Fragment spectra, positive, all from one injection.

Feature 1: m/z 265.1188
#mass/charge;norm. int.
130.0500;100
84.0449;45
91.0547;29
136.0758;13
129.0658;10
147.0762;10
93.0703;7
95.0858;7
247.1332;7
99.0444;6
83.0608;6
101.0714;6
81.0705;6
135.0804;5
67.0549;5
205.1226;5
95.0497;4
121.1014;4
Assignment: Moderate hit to Phenylacetylglutamine, NC(=O)CCC(NC(=O)Cc1ccccc1)C(=O)O; C13H16N2O4 as [M+H]+. The formula is firmer than the structure. RT 134 s.
Annotated peaks: 83.0608 C4H7N2+ | 84.0449 C4H6NO+ | 91.0547 C7H7+ | 101.0714 C4H9N2O+ | 129.0658 C5H9N2O2+ | 130.0500 C5H8NO3+ | 136.0758 C8H10NO+ | 147.0762 C5H11N2O3+

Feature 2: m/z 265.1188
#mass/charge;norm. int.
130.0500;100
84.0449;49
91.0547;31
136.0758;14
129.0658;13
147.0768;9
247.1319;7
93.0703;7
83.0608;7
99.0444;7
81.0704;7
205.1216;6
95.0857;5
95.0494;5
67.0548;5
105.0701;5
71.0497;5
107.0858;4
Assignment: [M+H]+ of C13H16N2O4. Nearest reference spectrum Phenylacetylglutamine, NC(=O)CCC(NC(=O)Cc1ccccc1)C(=O)O; the fit is partial, so an isomer is as likely. RT 135 s.
Annotated peaks: 83.0608 C4H7N2+ | 84.0449 C4H6NO+ | 91.0547 C7H7+ | 129.0658 C5H9N2O2+ | 130.0500 C5H8NO3+ | 136.0758 C8H10NO+ | 147.0768 C5H11N2O3+

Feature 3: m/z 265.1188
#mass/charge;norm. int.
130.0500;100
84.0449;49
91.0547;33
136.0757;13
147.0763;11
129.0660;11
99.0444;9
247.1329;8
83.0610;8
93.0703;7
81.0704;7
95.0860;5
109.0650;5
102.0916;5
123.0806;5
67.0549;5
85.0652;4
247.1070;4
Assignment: Level 3: C13H16N2O4 | [M+H]+ | Phenylacetylglutamine or isomer | NC(=O)CCC(NC(=O)Cc1ccccc1)C(=O)O. RT 136 s.
Annotated peaks: 83.0610 C4H7N2+ | 84.0449 C4H6NO+ | 91.0547 C7H7+ | 129.0660 C5H9N2O2+ | 130.0500 C5H8NO3+ | 136.0757 C8H10NO+ | 147.0763 C5H11N2O3+ | 247.1070 C13H15N2O3+ (H2O lost)

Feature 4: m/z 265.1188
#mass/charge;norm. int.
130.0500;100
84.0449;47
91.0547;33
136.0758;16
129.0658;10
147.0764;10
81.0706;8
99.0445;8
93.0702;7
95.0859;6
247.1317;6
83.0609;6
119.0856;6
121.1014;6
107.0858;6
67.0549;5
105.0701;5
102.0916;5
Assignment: Formula C13H16N2O4, ion [M+H]+. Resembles Phenylacetylglutamine (NC(=O)CCC(NC(=O)Cc1ccccc1)C(=O)O) but not peak for peak; possibly an isomer. RT 136 s.
Annotated peaks: 83.0609 C4H7N2+ | 84.0449 C4H6NO+ | 91.0547 C7H7+ | 129.0658 C5H9N2O2+ | 130.0500 C5H8NO3+ | 136.0758 C8H10NO+ | 147.0764 C5H11N2O3+

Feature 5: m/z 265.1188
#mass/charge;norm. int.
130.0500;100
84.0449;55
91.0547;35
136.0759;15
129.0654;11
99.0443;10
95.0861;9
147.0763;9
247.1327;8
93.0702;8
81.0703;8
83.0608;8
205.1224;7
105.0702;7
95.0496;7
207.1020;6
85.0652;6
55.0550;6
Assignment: Level 3: C13H16N2O4 | [M+H]+ | Phenylacetylglutamine or isomer | NC(=O)CCC(NC(=O)Cc1ccccc1)C(=O)O. Belongs to Organic acids and derivatives > Carboxylic acids and derivatives. RT 137 s.
Annotated peaks: 83.0608 C4H7N2+ | 84.0449 C4H6NO+ | 91.0547 C7H7+ | 129.0654 C5H9N2O2+ | 130.0500 C5H8NO3+ | 136.0759 C8H10NO+ | 147.0763 C5H11N2O3+

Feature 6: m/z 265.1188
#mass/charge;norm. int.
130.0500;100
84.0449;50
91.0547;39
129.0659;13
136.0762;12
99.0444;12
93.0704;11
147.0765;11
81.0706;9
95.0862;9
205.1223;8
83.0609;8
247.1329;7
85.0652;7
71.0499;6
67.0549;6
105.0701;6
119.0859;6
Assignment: Tentative: Phenylacetylglutamine (C13H16N2O4, [M+H]+), NC(=O)CCC(NC(=O)Cc1ccccc1)C(=O)O, or a close isomer. Class: Organic acids and derivatives > Carboxylic acids and derivatives. RT 138 s.
Annotated peaks: 83.0609 C4H7N2+ | 84.0449 C4H6NO+ | 91.0547 C7H7+ | 129.0659 C5H9N2O2+ | 130.0500 C5H8NO3+ | 136.0762 C8H10NO+ | 147.0765 C5H11N2O3+

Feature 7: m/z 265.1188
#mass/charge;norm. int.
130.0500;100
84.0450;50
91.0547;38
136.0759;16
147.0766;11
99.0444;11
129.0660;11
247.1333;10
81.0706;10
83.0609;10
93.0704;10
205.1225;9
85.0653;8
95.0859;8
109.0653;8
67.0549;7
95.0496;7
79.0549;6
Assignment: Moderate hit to Phenylacetylglutamine, NC(=O)CCC(NC(=O)Cc1ccccc1)C(=O)O; C13H16N2O4 as [M+H]+. The formula is firmer than the structure. Compound class: Carboxylic acids and derivatives. RT 138 s.
Annotated peaks: 83.0609 C4H7N2+ | 84.0450 C4H6NO+ | 91.0547 C7H7+ | 129.0660 C5H9N2O2+ | 130.0500 C5H8NO3+ | 136.0759 C8H10NO+ | 147.0766 C5H11N2O3+

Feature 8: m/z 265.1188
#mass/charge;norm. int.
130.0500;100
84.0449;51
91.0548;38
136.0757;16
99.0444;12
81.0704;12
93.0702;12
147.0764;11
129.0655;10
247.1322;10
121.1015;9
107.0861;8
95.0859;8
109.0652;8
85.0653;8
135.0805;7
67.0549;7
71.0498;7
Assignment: Level 3: C13H16N2O4 | [M+H]+ | Phenylacetylglutamine or isomer | NC(=O)CCC(NC(=O)Cc1ccccc1)C(=O)O. Class: Organic acids and derivatives > Carboxylic acids and derivatives. RT 139 s.
Annotated peaks: 84.0449 C4H6NO+ | 91.0548 C7H7+ | 129.0655 C5H9N2O2+ | 130.0500 C5H8NO3+ | 136.0757 C8H10NO+ | 147.0764 C5H11N2O3+

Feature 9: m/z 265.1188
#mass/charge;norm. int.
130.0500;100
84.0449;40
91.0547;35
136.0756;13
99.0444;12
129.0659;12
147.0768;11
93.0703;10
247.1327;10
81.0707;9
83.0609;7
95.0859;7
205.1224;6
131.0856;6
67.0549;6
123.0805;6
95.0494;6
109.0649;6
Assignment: [M+H]+ of C13H16N2O4. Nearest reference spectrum Phenylacetylglutamine, NC(=O)CCC(NC(=O)Cc1ccccc1)C(=O)O; the fit is partial, so an isomer is as likely. (Organic acids and derivatives > Carboxylic acids and derivatives). RT 139 s.
Annotated peaks: 83.0609 C4H7N2+ | 84.0449 C4H6NO+ | 91.0547 C7H7+ | 129.0659 C5H9N2O2+ | 130.0500 C5H8NO3+ | 136.0756 C8H10NO+ | 147.0768 C5H11N2O3+

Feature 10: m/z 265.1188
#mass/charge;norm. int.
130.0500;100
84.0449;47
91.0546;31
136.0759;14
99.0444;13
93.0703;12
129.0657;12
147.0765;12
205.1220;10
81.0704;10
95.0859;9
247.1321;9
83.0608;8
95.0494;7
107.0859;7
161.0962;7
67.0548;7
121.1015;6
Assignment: Tentative: Phenylacetylglutamine (C13H16N2O4, [M+H]+), NC(=O)CCC(NC(=O)Cc1ccccc1)C(=O)O, or a close isomer. (Carboxylic acids and derivatives). RT 140 s.
Annotated peaks: 83.0608 C4H7N2+ | 84.0449 C4H6NO+ | 91.0546 C7H7+ | 129.0657 C5H9N2O2+ | 130.0500 C5H8NO3+ | 136.0759 C8H10NO+ | 147.0765 C5H11N2O3+

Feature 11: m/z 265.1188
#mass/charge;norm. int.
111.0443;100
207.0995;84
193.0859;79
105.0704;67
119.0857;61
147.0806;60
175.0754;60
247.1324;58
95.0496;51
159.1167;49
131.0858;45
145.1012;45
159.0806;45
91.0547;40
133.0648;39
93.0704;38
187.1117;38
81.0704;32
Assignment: Ion formula C13H17N2O4+; adduct and structure open. RT 169 s.
Annotated peaks: 81.0704 C6H9+ | 91.0547 C7H7+ | 93.0704 C7H9+ | 95.0496 C6H7O+ | 105.0704 C8H9+ | 111.0443 C6H7O2+ | 119.0857 C9H11+ | 131.0858 C10H11+ | 133.0648 C9H9O+ | 145.1012 C11H13+ | 147.0806 C10H11O+ | 159.0806 C11H11O+ | 159.1167 C12H15+ | 175.0754 C11H11O2+ (C2H6N2O2 lost) | 193.0859 C11H13O3+ (C2H4N2O lost)

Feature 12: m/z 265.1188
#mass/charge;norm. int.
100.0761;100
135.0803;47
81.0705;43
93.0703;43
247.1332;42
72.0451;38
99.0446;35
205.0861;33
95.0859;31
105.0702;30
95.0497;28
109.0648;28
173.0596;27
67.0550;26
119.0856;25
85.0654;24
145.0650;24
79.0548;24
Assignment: Ion C13H17N2O4+, likely [M+H]+ of C13H16N2O4; structure open. RT 302 s.
Annotated peaks: 67.0550 C5H7+ | 72.0451 C3H6NO+ | 79.0548 C6H7+ | 81.0705 C6H9+ | 85.0654 C5H9O+ | 93.0703 C7H9+ | 95.0497 C6H7O+ | 95.0859 C7H11+ | 99.0446 C5H7O2+ | 100.0761 C5H10NO+ | 105.0702 C8H9+ | 109.0648 C7H9O+ | 119.0856 C9H11+ | 135.0803 C9H11O+ | 145.0650 C10H9O+ | 173.0596 C11H9O2+ (C2H8N2O2 lost) | 205.0861 C12H13O3+ (CH4N2O lost)

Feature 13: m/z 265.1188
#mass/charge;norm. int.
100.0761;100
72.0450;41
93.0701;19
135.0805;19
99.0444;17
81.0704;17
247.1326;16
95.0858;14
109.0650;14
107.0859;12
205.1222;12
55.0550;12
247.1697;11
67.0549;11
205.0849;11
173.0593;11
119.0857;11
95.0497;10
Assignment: Ion C13H17N2O4+, likely [M+H]+ of C13H16N2O4; structure open. RT 303 s.
Annotated peaks: 55.0550 C4H7+ | 67.0549 C5H7+ | 72.0450 C3H6NO+ | 81.0704 C6H9+ | 93.0701 C7H9+ | 95.0497 C6H7O+ | 95.0858 C7H11+ | 99.0444 C5H7O2+ | 100.0761 C5H10NO+ | 107.0859 C8H11+ | 109.0650 C7H9O+ | 119.0857 C9H11+ | 135.0805 C9H11O+ | 173.0593 C11H9O2+ (C2H8N2O2 lost) | 205.0849 C12H13O3+ (CH4N2O lost)

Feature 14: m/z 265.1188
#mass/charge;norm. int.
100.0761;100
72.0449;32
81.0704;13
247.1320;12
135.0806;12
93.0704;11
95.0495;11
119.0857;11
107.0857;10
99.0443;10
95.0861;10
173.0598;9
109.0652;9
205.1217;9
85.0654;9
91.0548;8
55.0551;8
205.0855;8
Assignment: Ion C13H17N2O4+, likely [M+H]+ of C13H16N2O4; structure open. RT 303 s.
Annotated peaks: 55.0551 C4H7+ | 72.0449 C3H6NO+ | 81.0704 C6H9+ | 85.0654 C5H9O+ | 91.0548 C7H7+ | 93.0704 C7H9+ | 95.0495 C6H7O+ | 95.0861 C7H11+ | 99.0443 C5H7O2+ | 100.0761 C5H10NO+ | 107.0857 C8H11+ | 109.0652 C7H9O+ | 119.0857 C9H11+ | 135.0806 C9H11O+ | 173.0598 C11H9O2+ (C2H8N2O2 lost) | 205.0855 C12H13O3+ (CH4N2O lost)

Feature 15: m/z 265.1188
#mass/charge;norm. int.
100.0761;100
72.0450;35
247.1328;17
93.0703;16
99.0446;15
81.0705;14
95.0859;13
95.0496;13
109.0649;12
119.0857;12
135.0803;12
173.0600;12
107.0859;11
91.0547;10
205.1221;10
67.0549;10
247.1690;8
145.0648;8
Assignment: Ion C13H17N2O4+, likely [M+H]+ of C13H16N2O4; structure open. RT 304 s.
Annotated peaks: 67.0549 C5H7+ | 72.0450 C3H6NO+ | 81.0705 C6H9+ | 91.0547 C7H7+ | 93.0703 C7H9+ | 95.0496 C6H7O+ | 95.0859 C7H11+ | 99.0446 C5H7O2+ | 100.0761 C5H10NO+ | 107.0859 C8H11+ | 109.0649 C7H9O+ | 119.0857 C9H11+ | 135.0803 C9H11O+ | 145.0648 C10H9O+ | 173.0600 C11H9O2+ (C2H8N2O2 lost)

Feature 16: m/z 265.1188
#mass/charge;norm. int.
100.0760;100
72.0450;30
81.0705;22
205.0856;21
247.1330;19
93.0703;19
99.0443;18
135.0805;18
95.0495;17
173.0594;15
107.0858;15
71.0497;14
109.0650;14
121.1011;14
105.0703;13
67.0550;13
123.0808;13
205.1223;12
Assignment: Ion C13H17N2O4+, likely [M+H]+ of C13H16N2O4; structure open. RT 304 s.
Annotated peaks: 67.0550 C5H7+ | 71.0497 C4H7O+ | 72.0450 C3H6NO+ | 81.0705 C6H9+ | 93.0703 C7H9+ | 95.0495 C6H7O+ | 99.0443 C5H7O2+ | 100.0760 C5H10NO+ | 105.0703 C8H9+ | 107.0858 C8H11+ | 109.0650 C7H9O+ | 121.1011 C9H13+ | 123.0808 C8H11O+ | 135.0805 C9H11O+ | 173.0594 C11H9O2+ (C2H8N2O2 lost) | 205.0856 C12H13O3+ (CH4N2O lost)

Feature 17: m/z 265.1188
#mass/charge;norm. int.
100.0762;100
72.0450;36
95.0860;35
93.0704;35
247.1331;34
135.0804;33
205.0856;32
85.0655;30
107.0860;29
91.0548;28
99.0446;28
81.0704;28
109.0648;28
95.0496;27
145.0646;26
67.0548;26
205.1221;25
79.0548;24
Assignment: Ion C13H17N2O4+, likely [M+H]+ of C13H16N2O4; structure open. RT 305 s.
Annotated peaks: 67.0548 C5H7+ | 72.0450 C3H6NO+ | 79.0548 C6H7+ | 81.0704 C6H9+ | 85.0655 C5H9O+ | 91.0548 C7H7+ | 93.0704 C7H9+ | 95.0496 C6H7O+ | 95.0860 C7H11+ | 99.0446 C5H7O2+ | 100.0762 C5H10NO+ | 107.0860 C8H11+ | 109.0648 C7H9O+ | 135.0804 C9H11O+ | 145.0646 C10H9O+ | 205.0856 C12H13O3+ (CH4N2O lost)

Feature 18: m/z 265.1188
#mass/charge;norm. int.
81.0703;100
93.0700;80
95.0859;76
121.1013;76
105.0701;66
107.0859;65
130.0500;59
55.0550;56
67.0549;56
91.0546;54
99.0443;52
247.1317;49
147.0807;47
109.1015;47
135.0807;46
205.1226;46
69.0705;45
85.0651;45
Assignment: Ion formula C13H17N2O4+; adduct and structure open. RT 483 s.
Annotated peaks: 55.0550 C4H7+ | 67.0549 C5H7+ | 69.0705 C5H9+ | 81.0703 C6H9+ | 85.0651 C5H9O+ | 91.0546 C7H7+ | 93.0700 C7H9+ | 95.0859 C7H11+ | 99.0443 C5H7O2+ | 105.0701 C8H9+ | 107.0859 C8H11+ | 109.1015 C8H13+ | 121.1013 C9H13+ | 130.0500 C5H8NO3+ | 135.0807 C9H11O+ | 147.0807 C10H11O+

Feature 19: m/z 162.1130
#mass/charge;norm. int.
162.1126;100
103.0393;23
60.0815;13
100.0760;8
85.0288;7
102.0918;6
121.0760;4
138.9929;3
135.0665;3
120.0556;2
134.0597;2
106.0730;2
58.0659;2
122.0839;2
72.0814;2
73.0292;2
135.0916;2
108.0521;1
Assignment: Ion formula C7H16NO3+; adduct and structure open. RT 724 s.
Annotated peaks: 58.0659 C3H8N+ | 60.0815 C3H10N+ | 72.0814 C4H10N+ (C3H6O3 lost) | 73.0292 C3H5O2+ (C4H11NO lost) | 85.0288 C4H5O2+ (C3H11NO lost) | 100.0760 C5H10NO+ (C2H6O2 lost) | 102.0918 C5H12NO+ (C2H4O2 lost) | 103.0393 C4H7O3+ (C3H9N lost) | 162.1126 C7H16NO3+ precursor

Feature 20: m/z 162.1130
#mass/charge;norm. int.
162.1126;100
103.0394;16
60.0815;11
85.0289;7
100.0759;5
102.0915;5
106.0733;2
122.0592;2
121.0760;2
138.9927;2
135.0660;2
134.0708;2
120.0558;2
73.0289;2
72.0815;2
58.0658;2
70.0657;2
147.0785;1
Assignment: Ion formula C7H16NO3+; adduct and structure open. RT 725 s.
Annotated peaks: 58.0658 C3H8N+ | 60.0815 C3H10N+ | 70.0657 C4H8N+ (C3H8O3 lost) | 72.0815 C4H10N+ (C3H6O3 lost) | 73.0289 C3H5O2+ (C4H11NO lost) | 85.0289 C4H5O2+ (C3H11NO lost) | 100.0759 C5H10NO+ (C2H6O2 lost) | 102.0915 C5H12NO+ (C2H4O2 lost) | 103.0394 C4H7O3+ (C3H9N lost) | 162.1126 C7H16NO3+ precursor

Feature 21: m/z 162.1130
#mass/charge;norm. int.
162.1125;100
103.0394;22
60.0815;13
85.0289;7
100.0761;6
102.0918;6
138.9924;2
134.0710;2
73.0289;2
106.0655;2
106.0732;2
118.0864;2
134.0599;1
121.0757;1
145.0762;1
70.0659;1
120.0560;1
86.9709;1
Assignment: Ion formula C7H16NO3+; adduct and structure open. RT 726 s.
Annotated peaks: 60.0815 C3H10N+ | 70.0659 C4H8N+ (C3H8O3 lost) | 73.0289 C3H5O2+ (C4H11NO lost) | 85.0289 C4H5O2+ (C3H11NO lost) | 100.0761 C5H10NO+ (C2H6O2 lost) | 102.0918 C5H12NO+ (C2H4O2 lost) | 103.0394 C4H7O3+ (C3H9N lost) | 118.0864 C5H12NO2+ (C2H4O lost) | 162.1125 C7H16NO3+ precursor

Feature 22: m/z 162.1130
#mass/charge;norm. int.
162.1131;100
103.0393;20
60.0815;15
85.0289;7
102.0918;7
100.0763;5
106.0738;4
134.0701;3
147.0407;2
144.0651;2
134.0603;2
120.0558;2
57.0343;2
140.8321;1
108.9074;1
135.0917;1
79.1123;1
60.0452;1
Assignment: Ion formula C7H16NO3+; adduct and structure open. RT 726 s.
Annotated peaks: 57.0343 C3H5O+ | 60.0452 C2H6NO+ | 60.0815 C3H10N+ | 85.0289 C4H5O2+ (C3H11NO lost) | 100.0763 C5H10NO+ (C2H6O2 lost) | 102.0918 C5H12NO+ (C2H4O2 lost) | 103.0393 C4H7O3+ (C3H9N lost) | 162.1131 C7H16NO3+ precursor

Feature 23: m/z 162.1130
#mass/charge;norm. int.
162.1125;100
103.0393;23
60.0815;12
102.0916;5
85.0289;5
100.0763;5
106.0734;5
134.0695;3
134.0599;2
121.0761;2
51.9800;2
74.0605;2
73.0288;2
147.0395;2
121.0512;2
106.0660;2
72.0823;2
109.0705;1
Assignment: Ion formula C7H16NO3+; adduct and structure open. RT 727 s.
Annotated peaks: 60.0815 C3H10N+ | 73.0288 C3H5O2+ (C4H11NO lost) | 74.0605 C3H8NO+ (C4H8O2 lost) | 85.0289 C4H5O2+ (C3H11NO lost) | 100.0763 C5H10NO+ (C2H6O2 lost) | 102.0916 C5H12NO+ (C2H4O2 lost) | 103.0393 C4H7O3+ (C3H9N lost) | 162.1125 C7H16NO3+ precursor

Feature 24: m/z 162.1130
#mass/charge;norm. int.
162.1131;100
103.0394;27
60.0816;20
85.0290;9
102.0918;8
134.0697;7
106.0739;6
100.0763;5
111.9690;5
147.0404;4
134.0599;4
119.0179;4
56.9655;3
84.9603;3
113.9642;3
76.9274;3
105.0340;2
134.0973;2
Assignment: Ion formula C7H16NO3+; adduct and structure open. RT 728 s.
Annotated peaks: 60.0816 C3H10N+ | 85.0290 C4H5O2+ (C3H11NO lost) | 100.0763 C5H10NO+ (C2H6O2 lost) | 102.0918 C5H12NO+ (C2H4O2 lost) | 103.0394 C4H7O3+ (C3H9N lost) | 162.1131 C7H16NO3+ precursor

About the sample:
Source given for the study: chemicals
MS platform: Q Exactive Plus
Sample metadata: setting: Metal surface; time: 45 min; dose: 100 uM; material: phenylacetyl L-glutamine
Study: Swabbing Project Massive Documents data
Repository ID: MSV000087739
